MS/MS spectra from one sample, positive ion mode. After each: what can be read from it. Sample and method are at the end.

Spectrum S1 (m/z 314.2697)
- 81.0713 (100%) (C6H9+)
- 95.0874 (85%)
- 279.2288 (62%)
- 261.2258 (58%)
- 67.0547 (54%) (C5H7+)
- 121.1009 (53%) (C9H13+ loss of C9H23NO3)
- 109.1006 (48%) (C8H13+)
- 93.0696 (41%) (C7H9+)
- 147.1188 (39%) (C11H15+ loss of C7H21NO3)
- 107.0849 (37%) (C8H11+)
- 69.0714 (36%) (C5H9+)
- 79.0555 (33%) (C6H7+)
- 135.1149 (32%)
- 243.2141 (28%)
- 165.1319 (27%)
- 278.2565 (26%)
- 119.0859 (26%) (C9H11+ loss of C9H25NO3)
- 123.1162 (25%) (C9H15+ loss of C9H21NO3)
Result: Composition C18H36NO3+; not identified further. RT = 356 s

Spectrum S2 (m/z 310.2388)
- 293.2110 (100%) (C18H29O3+ loss of NH3)
- 247.2077 (64%) (C17H27O+ loss of CH5NO2)
- 275.1988 (63%) (C18H27O2+ loss of H2O + NH3)
- 163.1128 (29%) (C11H15O+ loss of C7H17NO2)
- 79.0567 (26%)
- 113.0976 (23%) (C7H13O+ loss of C11H19NO2)
- 181.1226 (20%) (C11H17O2+ loss of C7H15NO)
- 81.0719 (20%)
- 107.0864 (20%) (C8H11+)
- 91.0556 (19%) (C7H7+)
- 165.1297 (19%)
- 109.1028 (19%) (C8H13+)
- 93.0710 (19%) (C7H9+)
- 145.1000 (18%)
- 85.1017 (16%) (C6H13+)
- 292.2314 (15%)
- 105.0704 (15%) (C8H9+)
- 95.0500 (15%) (C6H7O+)
Result: Composition C18H32NO3+; not identified further. RT = 368 s

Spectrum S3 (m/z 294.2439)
- 95.0846 (100%) (C7H11+ loss of C11H21NO2)
- 93.0706 (88%) (C7H9+)
- 91.0544 (77%) (C7H7+)
- 79.0541 (76%) (C6H7+)
- 67.0563 (70%)
- 277.2127 (65%)
- 105.0688 (60%) (C8H9+ loss of C10H23NO2)
- 81.0702 (52%) (C6H9+)
- 119.0858 (44%) (C9H11+ loss of C9H21NO2)
- 145.0995 (44%)
- 121.1002 (44%) (C9H13+ loss of C9H19NO2)
- 109.1004 (41%) (C8H13+ loss of C10H19NO2)
- 133.1039 (40%)
- 135.1166 (38%) (C10H15+ loss of C8H17NO2)
- 221.1181 (38%)
- 107.0856 (35%) (C8H11+ loss of C10H21NO2)
- 137.0952 (35%) (C9H13O+ loss of C9H19NO)
- 161.1369 (32%)
Result: Composition C18H32NO2+; not identified further. RT = 377 s

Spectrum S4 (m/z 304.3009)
- 304.3002 (100%) (C21H38N+ (precursor))
- 91.0555 (79%) (C7H7+)
- 212.2369 (38%) (C14H30N+ loss of C7H8)
- 58.0673 (10%)
Result: Benzododecinium, CCCCCCCCCCCC[N+](C)(C)Cc1ccccc1 or a close isomer (C21H38N, [M]+). RT = 377 s.
Chance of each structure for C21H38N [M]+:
- 0.48 Benzododecinium, CCCCCCCCCCCC[N+](C)(C)Cc1ccccc1
- 0.52 other

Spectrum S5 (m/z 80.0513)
- 80.0494 (100%) (C5H6N+ (precursor))
- 53.0396 (31%) (C4H5+ loss of HCN)
- 51.0246 (12%) (C4H3+ loss of CH3N)
- 78.0343 (10%)
- 50.0174 (5%)
Result: Composition C5H6N+; not identified further. RT = 371 s

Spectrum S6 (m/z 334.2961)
- 334.2935 (100%) (C18H40NO4+ (precursor))
- 242.2474 (67%) (C15H32NO+ loss of C3H8O3)
- 286.2737 (29%) (C17H36NO2+ loss of CH4O2)
- 88.0764 (27%) (C4H10NO+)
- 132.1019 (12%) (C6H14NO2+)
- 316.2839 (5%) (C18H38NO3+ loss of H2O)
- 166.1078 (5%) (C6H16NO4+ loss of C12H24)
- 104.0708 (4%) (C4H10NO2+)
- 45.0363 (4%)
- 254.2436 (3%)
- 162.1120 (3%) (C7H16NO3+ loss of C11H24O)
- 74.0614 (3%) (C3H8NO+)
- 86.0605 (3%) (C4H8NO+)
Result: Likely formula C18H39NO4 ([M+H]+, ion C18H40NO4+). RT = 352 s.
Chance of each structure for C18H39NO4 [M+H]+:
- 0.12 CCCCCCCCCCCC[N+]([O-])(CCO)CCOCCO (in silico)
- 0.11 3-[2,3-dihydroxypropyl(dodecyl)amino]propane-1,2-diol, CCCCCCCCCCCCN(CC(O)CO)CC(O)CO
- 0.77 other

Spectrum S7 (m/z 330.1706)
- 133.0650 (100%) (C9H9O+ loss of C10H15NO3)
- 105.0700 (75%)
- 163.0760 (54%) (C10H11O2+ loss of C9H13NO2)
- 107.0496 (40%) (C7H7O+)
- 121.0649 (34%) (C8H9O+)
- 91.0539 (33%) (C7H7+)
- 330.1721 (30%) (C19H24NO4+ (precursor))
- 145.0659 (26%) (C10H9O+ loss of C9H15NO3)
- 159.0800 (23%) (C11H11O+ loss of C8H13NO3)
- 189.0951 (20%)
- 103.0544 (16%) (C8H7+)
- 119.0498 (15%)
- 131.0867 (14%)
- 135.0830 (13%)
- 171.0834 (13%)
- 117.0699 (12%) (C9H9+)
- 79.0545 (12%) (C6H7+)
- 77.0399 (12%) (C6H5+)
Result: [M+NH4]+ of C19H20O4. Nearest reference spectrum 2,2`-{Methylenebis[(4,1-phenylene)oxymethylene]}bis(oxirane), c1cc(OCC2CO2)ccc1Cc1ccc(OCC2CO2)cc1; the fit is partial, so an isomer is as likely. RT = 351 s

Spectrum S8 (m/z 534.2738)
- 193.0866 (100%) (C11H13O3+)
- 291.1036 (92%) (C19H15O3+)
- 323.1197 (77%)
- 161.0585 (70%)
- 179.0649 (35%)
- 517.3442 (34%)
- 351.1273 (31%)
- 259.1050 (30%) (C8H19O9+)
- 163.0727 (26%)
- 173.0794 (24%)
- 147.0431 (20%) (C9H7O2+)
- 133.0642 (19%) (C9H9O+)
- 517.2189 (17%)
- 327.1931 (13%)
- 91.0557 (11%) (C7H7+)
- 131.0494 (4%) (C9H7O+)
Result: Composition C28H40NO9+; not identified further. RT = 365 s

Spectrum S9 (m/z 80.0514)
- 80.0500 (100%) (C5H6N+ (precursor))
- 53.0402 (31%) (C4H5+ loss of HCN)
- 78.0347 (11%)
- 51.0246 (8%) (C4H3+ loss of CH3N)
- 50.0169 (7%)
Result: Composition C5H6N+; not identified further. RT = 372 s

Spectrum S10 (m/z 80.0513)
- 80.0499 (100%) (C5H6N+ (precursor))
- 53.0402 (26%) (C4H5+ loss of HCN)
- 78.0348 (12%)
- 51.0246 (8%) (C4H3+ loss of CH3N)
- 50.0175 (4%)
Result: Composition C5H6N+; not identified further. RT = 367 s

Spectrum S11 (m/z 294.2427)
- 277.2146 (100%) (C18H29O2+ loss of NH3)
- 294.2453 (53%) (C18H32NO2+ (precursor))
- 259.2143 (53%)
- 79.0542 (43%) (C6H7+)
- 105.0698 (39%) (C8H9+ loss of C10H23NO2)
- 81.0684 (37%)
- 131.0839 (35%)
- 121.1020 (32%) (C9H13+ loss of C9H19NO2)
- 133.0993 (32%)
- 95.0858 (25%) (C7H11+ loss of C11H21NO2)
- 119.0812 (24%)
- 249.2196 (22%)
- 85.0665 (21%) (C5H9O+)
- 175.1508 (20%)
- 93.0687 (20%) (C7H9+)
- 91.0518 (20%)
- 69.0683 (19%)
- 137.0986 (18%)
Result: Composition C18H32NO2+; not identified further. RT = 353 s

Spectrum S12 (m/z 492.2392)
- 492.2396 (100%) (C29H34NO6+ (precursor))
- 145.0648 (51%) (C10H9O+)
- 163.0758 (47%) (C10H11O2+)
- 325.1474 (24%)
- 207.1013 (24%) (C12H15O3+)
- 107.0492 (23%) (C7H7O+)
- 295.1305 (20%)
- 189.0938 (18%)
- 325.1349 (13%)
- 133.0656 (12%) (C9H9O+)
- 265.1228 (10%) (C18H17O2+)
- 159.0816 (8%) (C11H11O+)
- 147.0812 (7%) (C10H11O+)
- 119.0494 (7%) (C8H7O+)
- 251.1076 (7%) (C17H15O2+)
- 457.2025 (6%) (C29H29O5+ loss of H2O + NH3)
- 221.1011 (6%) (C9H17O6+)
- 105.0690 (5%) (C8H9+)
Result: Composition C29H34NO6+; not identified further. RT = 365 s

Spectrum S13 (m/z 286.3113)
- 286.3115 (100%) (C18H40NO+ (precursor))
- 230.2494 (66%) (C14H32NO+ loss of C4H8)
- 212.2448 (14%)
- 57.0700 (6%) (C4H9+)
- 212.2353 (5%)
- 62.0619 (4%)
- 43.0582 (4%)
- 41.0404 (3%)
- 44.0520 (3%)
Result: Likely formula C18H39NO ([M+H]+, ion C18H40NO+). RT = 371 s

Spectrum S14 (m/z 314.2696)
- 81.0704 (100%) (C6H9+)
- 279.2351 (75%) (C18H31O2+ loss of H2O + NH3)
- 95.0857 (75%) (C7H11+)
- 93.0693 (65%) (C7H9+)
- 67.0560 (43%) (C5H7+)
- 79.0562 (34%)
- 109.1017 (33%) (C8H13+)
- 121.1003 (31%) (C9H13+ loss of C9H23NO3)
- 135.1167 (29%) (C10H15+ loss of C8H21NO3)
- 123.1175 (28%) (C9H15+ loss of C9H21NO3)
- 173.1303 (28%)
- 296.2563 (27%)
- 107.0867 (27%) (C8H11+)
- 119.0836 (26%)
- 261.2130 (26%)
- 83.0867 (25%) (C6H11+)
- 177.1606 (21%)
- 105.0703 (20%) (C8H9+)
Result: Composition C18H36NO3+; not identified further. RT = 367 s

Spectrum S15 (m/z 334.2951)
- 334.2950 (100%) (C18H40NO4+ (precursor))
- 242.2471 (42%) (C15H32NO+ loss of C3H8O3)
- 286.2748 (16%) (C17H36NO2+ loss of CH4O2)
- 88.0763 (14%) (C4H10NO+)
- 132.1023 (5%) (C6H14NO2+)
- 316.2831 (3%) (C18H38NO3+ loss of H2O)
- 166.1080 (3%) (C6H16NO4+ loss of C12H24)
- 254.2455 (2%)
- 104.0701 (2%) (C4H10NO2+)
- 86.0602 (2%) (C4H8NO+)
- 162.1135 (2%) (C7H16NO3+ loss of C11H24O)
Result: Likely formula C18H39NO4 ([M+H]+, ion C18H40NO4+). RT = 357 s.
Chance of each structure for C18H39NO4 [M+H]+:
- 0.12 CCCCCCCCCCCC[N+]([O-])(CCO)CCOCCO (in silico)
- 0.11 3-[2,3-dihydroxypropyl(dodecyl)amino]propane-1,2-diol, CCCCCCCCCCCCN(CC(O)CO)CC(O)CO
- 0.77 other

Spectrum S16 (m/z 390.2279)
- 133.0655 (100%) (C9H9O+)
- 107.0505 (44%) (C7H7O+)
- 147.0810 (39%) (C10H11O+)
- 163.0761 (37%) (C10H11O2+)
- 181.0861 (25%) (C10H13O3+)
- 105.0711 (21%) (C8H9+)
- 145.0674 (12%)
- 121.0649 (11%) (C8H9O+)
- 135.0807 (11%) (C9H11O+)
- 91.0552 (9%) (C7H7+)
- 119.0866 (9%) (C9H11+)
- 165.0927 (6%) (C10H13O2+)
- 223.1345 (6%) (C13H19O3+ loss of C9H13NO2)
- 373.1885 (4%)
- 173.0814 (4%) (C8H13O4+)
Result: Composition C22H32NO5+; not identified further. RT = 356 s

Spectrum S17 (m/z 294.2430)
- 91.0553 (100%) (C7H7+)
- 79.0555 (98%) (C6H7+)
- 93.0709 (92%) (C7H9+)
- 105.0703 (82%) (C8H9+ loss of C10H23NO2)
- 277.2181 (73%) (C18H29O2+ loss of NH3)
- 135.1178 (73%) (C10H15+ loss of C8H17NO2)
- 81.0719 (72%)
- 95.0855 (67%) (C7H11+ loss of C11H21NO2)
- 119.0872 (63%) (C9H11+ loss of C9H21NO2)
- 67.0568 (60%)
- 107.0853 (56%) (C8H11+ loss of C10H21NO2)
- 294.2456 (55%) (C18H32NO2+ (precursor))
- 121.1013 (55%) (C9H13+ loss of C9H19NO2)
- 69.0726 (47%)
- 123.0806 (44%) (C8H11O+ loss of C10H21NO)
- 201.1700 (40%)
- 179.1419 (39%) (C12H19O+ loss of C6H13NO)
- 153.1263 (36%)
Result: Composition C18H32NO2+; not identified further. RT = 373 s

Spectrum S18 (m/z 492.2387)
- 492.2361 (100%) (C29H34NO6+ (precursor))
- 163.0762 (60%) (C10H11O2+)
- 145.0663 (34%) (C10H9O+)
- 325.1441 (25%) (C20H21O4+ loss of C9H13NO2)
- 107.0503 (24%) (C7H7O+)
- 133.0670 (16%)
- 307.1317 (15%) (C20H19O3+ loss of C9H15NO3)
- 277.1208 (14%) (C19H17O2+)
- 207.1037 (12%) (C12H15O3+)
- 189.0897 (11%)
- 457.2003 (11%) (C29H29O5+ loss of H2O + NH3)
- 265.1247 (10%) (C18H17O2+)
- 121.0664 (9%) (C8H9O+)
- 159.0841 (9%)
- 105.0724 (8%)
- 267.1058 (8%)
- 295.1321 (7%) (C19H19O3+ loss of C10H15NO3)
- 439.1880 (6%) (C29H27O4+ loss of 2 H2O + NH3)
Result: Likely formula C29H30O6 ([M+NH4]+, ion C29H34NO6+). RT = 368 s.
Chance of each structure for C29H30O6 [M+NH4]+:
- 0.12 CC(c1ccc(OCC2CO2)cc1)(c1ccc(OCC2CO2)cc1)c1ccc(OCC2CO2)cc1
- 0.05 c1cc(OCC2CO2)ccc1Cc1ccc(OCC2CO2)c(Cc2ccc(OCC3CO3)cc2)c1
- 0.83 other

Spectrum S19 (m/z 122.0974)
- 122.0956 (100%) (C8H12N+ (precursor))
- 77.0398 (58%) (C6H5+ loss of C2H7N)
- 106.0655 (47%) (C7H8N+ loss of CH4)
- 79.0549 (42%) (C6H7+ loss of C2H5N)
- 107.0726 (30%)
- 53.0430 (15%)
- 78.0359 (14%)
- 120.0816 (13%)
- 92.0481 (12%)
- 51.0251 (9%)
- 91.0526 (7%)
- 80.0526 (6%)
- 41.0430 (5%)
- 65.0441 (4%)
Result: Likely formula C8H11N ([M+H]+, ion C8H12N+). RT = 366 s.
Chance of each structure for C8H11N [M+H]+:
- 0.28 2,4,6-Trimethylpyridine, Cc1cc(C)nc(C)c1
- 0.06 2,3,6-trimethylpyridine, Cc1ccc(C)c(C)n1
- 0.04 2,3,5-Trimethylpyridine, Cc1cnc(C)c(C)c1
- 0.62 other

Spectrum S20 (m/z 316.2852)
- 281.2482 (100%) (C18H33O2+ loss of H2O + NH3)
- 97.1010 (89%) (C7H13+)
- 95.0845 (87%) (C7H11+)
- 263.2367 (86%) (C18H31O+ loss of 2 H2O + NH3)
- 67.0555 (65%) (C5H7+)
- 69.0731 (60%)
- 109.1010 (59%) (C8H13+)
- 245.2273 (54%) (C18H29+ loss of H9NO3)
- 83.0861 (53%) (C6H11+)
- 81.0702 (48%) (C6H9+)
- 133.0990 (44%)
- 79.0548 (40%) (C6H7+)
- 161.1307 (38%)
- 119.0847 (36%) (C9H11+ loss of C9H27NO3)
- 298.2731 (34%) (C18H36NO2+ loss of H2O)
- 93.0704 (30%) (C7H9+)
- 125.1340 (28%) (C9H17+ loss of C9H21NO3)
- 99.0816 (26%) (C6H11O+)
Result: Composition C18H38NO3+; not identified further. Class: Fatty Acyls. RT = 369 s

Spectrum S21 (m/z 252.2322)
- 67.0556 (100%) (C5H7+ loss of C11H23NO)
- 81.0707 (75%) (C6H9+ loss of C10H21NO)
- 55.0558 (52%) (C4H7+ loss of C12H23NO)
- 89.0594 (51%)
- 93.0706 (48%) (C7H9+ loss of C9H21NO)
- 95.0857 (47%) (C7H11+ loss of C9H19NO)
- 73.0310 (43%)
- 109.0998 (36%)
- 133.1018 (35%) (C10H13+ loss of C6H17NO)
- 105.0713 (27%) (C8H9+ loss of C8H21NO)
- 100.0764 (26%) (C5H10NO+ loss of C11H20)
- 91.0549 (25%) (C7H7+ loss of C9H23NO)
- 45.0382 (22%)
- 73.0395 (17%)
- 91.0663 (13%)
- 77.0400 (12%) (C6H5+ loss of C10H25NO)
- 69.0715 (11%) (C5H9+ loss of C11H21NO)
- 79.0527 (10%)
Result: Composition C16H30NO+; not identified further. RT = 374 s

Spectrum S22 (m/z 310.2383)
- 293.2118 (100%) (C18H29O3+ loss of NH3)
- 275.1992 (66%) (C18H27O2+ loss of H2O + NH3)
- 247.2076 (61%) (C17H27O+ loss of CH5NO2)
- 137.0954 (31%) (C9H13O+ loss of C9H19NO2)
- 81.0717 (27%) (C6H9+)
- 95.0502 (23%) (C6H7O+)
- 85.0656 (21%) (C5H9O+)
- 292.2300 (21%) (C18H30NO2+ loss of H2O)
- 91.0555 (20%) (C7H7+)
- 93.0719 (20%)
- 69.0707 (19%) (C5H9+)
- 131.0862 (17%) (C10H11+ loss of C8H21NO3)
- 265.2108 (17%)
- 95.0854 (16%) (C7H11+)
- 163.1133 (16%) (C11H15O+ loss of C7H17NO2)
- 67.0556 (16%) (C5H7+)
- 79.0550 (14%) (C6H7+)
- 111.0810 (13%) (C7H11O+ loss of C11H21NO2)
Result: Composition C18H32NO3+; not identified further. RT = 351 s

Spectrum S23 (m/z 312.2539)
- 277.2162 (100%) (C18H29O2+ loss of H2O + NH3)
- 179.1426 (92%) (C12H19O+ loss of C6H15NO2)
- 295.2256 (40%) (C18H31O3+ loss of NH3)
- 81.0708 (31%) (C6H9+)
- 57.0718 (26%)
- 294.2438 (23%) (C18H32NO2+ loss of H2O)
- 83.0867 (23%) (C6H11+)
- 79.0534 (22%) (C6H7+)
- 91.0538 (22%) (C7H7+)
- 147.1186 (22%) (C11H15+ loss of C7H19NO3)
- 105.0704 (21%) (C8H9+)
- 95.0869 (18%) (C7H11+)
- 127.1135 (17%) (C8H15O+ loss of C10H19NO2)
- 151.1124 (17%) (C10H15O+ loss of C8H19NO2)
- 107.0867 (16%) (C8H11+)
- 93.0704 (16%) (C7H9+)
- 249.2263 (16%)
- 67.0569 (15%)
Result: Composition C18H34NO3+; not identified further. RT = 356 s

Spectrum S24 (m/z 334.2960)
- 334.2943 (100%) (C18H40NO4+ (precursor))
- 242.2490 (46%) (C15H32NO+ loss of C3H8O3)
- 286.2753 (20%) (C17H36NO2+ loss of CH4O2)
- 88.0769 (18%) (C4H10NO+)
- 132.1016 (7%) (C6H14NO2+)
- 166.1068 (3%) (C6H16NO4+ loss of C12H24)
- 316.2829 (3%) (C18H38NO3+ loss of H2O)
- 162.1124 (2%) (C7H16NO3+ loss of C11H24O)
- 86.0622 (2%)
- 104.0713 (2%) (C4H10NO2+)
Result: Likely formula C18H39NO4 ([M+H]+, ion C18H40NO4+). Class: Organonitrogen compounds. RT = 351 s.
Chance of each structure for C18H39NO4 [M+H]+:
- 0.12 CCCCCCCCCCCC[N+]([O-])(CCO)CCOCCO (in silico)
- 0.11 3-[2,3-dihydroxypropyl(dodecyl)amino]propane-1,2-diol, CCCCCCCCCCCCN(CC(O)CO)CC(O)CO
- 0.77 other

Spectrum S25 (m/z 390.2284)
- 133.0649 (100%) (C9H9O+)
- 147.0808 (39%) (C10H11O+)
- 105.0711 (36%) (C8H9+)
- 107.0503 (35%) (C7H7O+)
- 163.0761 (32%) (C10H11O2+)
- 121.0648 (20%) (C8H9O+)
- 181.0858 (17%) (C10H13O3+)
- 145.0643 (17%) (C10H9O+)
- 119.0858 (12%) (C9H11+)
- 91.0551 (12%) (C7H7+)
- 373.1877 (12%)
- 207.1021 (10%) (C12H15O3+ loss of C10H17NO2)
- 135.0803 (10%) (C9H11O+)
- 223.1308 (5%)
- 131.0507 (5%) (C9H7O+)
- 331.1516 (5%)
- 165.0935 (5%)
- 109.0668 (4%)
Result: Composition C22H32NO5+; not identified further. RT = 368 s

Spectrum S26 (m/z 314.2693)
- 279.2314 (100%) (C18H31O2+ loss of H2O + NH3)
- 95.0851 (85%) (C7H11+)
- 81.0696 (84%) (C6H9+)
- 109.1013 (44%) (C8H13+)
- 278.2494 (44%) (C18H32NO+ loss of 2 H2O)
- 93.0707 (41%) (C7H9+)
- 91.0545 (40%) (C7H7+)
- 296.2629 (40%)
- 135.1180 (39%) (C10H15+ loss of C8H21NO3)
- 67.0558 (36%) (C5H7+)
- 145.1028 (35%) (C11H13+ loss of C7H23NO3)
- 261.2235 (31%) (C18H29O+ loss of 2 H2O + NH3)
- 121.1043 (30%)
- 155.1063 (29%) (C9H15O2+ loss of C9H21NO)
- 243.2095 (27%) (C18H27+ loss of H9NO3)
- 123.1153 (24%)
- 79.0525 (23%)
- 107.0883 (23%)
Result: Composition C18H36NO3+; not identified further. RT = 353 s

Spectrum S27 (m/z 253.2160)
- 81.0704 (100%) (C6H9+ loss of C10H20O2)
- 95.0865 (79%) (C7H11+ loss of C9H18O2)
- 67.0548 (71%) (C5H7+ loss of C11H22O2)
- 69.0705 (61%) (C5H9+ loss of C11H20O2)
- 93.0693 (57%) (C7H9+ loss of C9H20O2)
- 55.0550 (51%) (C4H7+ loss of C12H22O2)
- 91.0549 (46%) (C7H7+ loss of C9H22O2)
- 57.0709 (35%) (C4H9+ loss of C12H20O2)
- 119.0842 (34%)
- 161.1313 (31%)
- 121.1006 (28%) (C9H13+ loss of C7H16O2)
- 123.1193 (27%)
- 105.0699 (26%) (C8H9+ loss of C8H20O2)
- 79.0547 (23%) (C6H7+ loss of C10H22O2)
- 85.0624 (21%)
- 71.0861 (20%) (C5H11+ loss of C11H18O2)
- 147.1169 (18%)
- 133.1052 (14%)
Result: Composition C16H29O2+; not identified further. RT = 362 s

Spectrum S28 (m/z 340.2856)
- 305.2455 (100%) (C20H33O2+ loss of H2O + NH3)
- 323.2553 (45%)
- 95.0843 (23%) (C7H11+)
- 322.2743 (23%) (C20H36NO2+ loss of H2O)
- 67.0546 (22%) (C5H7+)
- 107.0859 (20%) (C8H11+)
- 81.0701 (19%) (C6H9+)
- 207.1707 (17%)
- 95.0494 (13%) (C6H7O+)
- 93.0722 (13%)
- 147.1187 (12%) (C11H15+ loss of C9H23NO3)
- 224.1989 (11%)
- 133.0903 (10%)
- 121.1033 (10%)
- 323.2786 (10%)
- 69.0737 (9%)
- 149.1305 (9%)
- 55.0555 (9%) (C4H7+)
Result: Composition C20H38NO3+; not identified further. RT = 373 s

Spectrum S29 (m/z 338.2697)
- 338.2678 (100%) (C20H36NO3+ (precursor))
- 303.2332 (54%) (C20H31O2+ loss of H2O + NH3)
- 321.2448 (47%) (C20H33O3+ loss of NH3)
- 105.0745 (23%)
- 320.2615 (20%) (C20H34NO2+ loss of H2O)
- 151.1105 (20%)
- 91.0590 (17%)
- 81.0705 (13%) (C6H9+)
- 133.1010 (9%) (C10H13+)
- 67.0552 (6%) (C5H7+)
- 147.1194 (6%)
- 109.1060 (5%)
- 95.0468 (5%)
- 95.0867 (5%) (C7H11+)
- 85.0688 (5%)
- 60.0861 (4%)
- 107.0846 (3%) (C8H11+)
- 93.0667 (2%)
Result: Composition C20H36NO3+; not identified further. RT = 376 s

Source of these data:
Source given for the study: unidentified soil organisms
MS platform: TripleTOF 5600
This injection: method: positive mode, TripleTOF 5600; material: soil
Data set: Nitrogen deposition soil samples
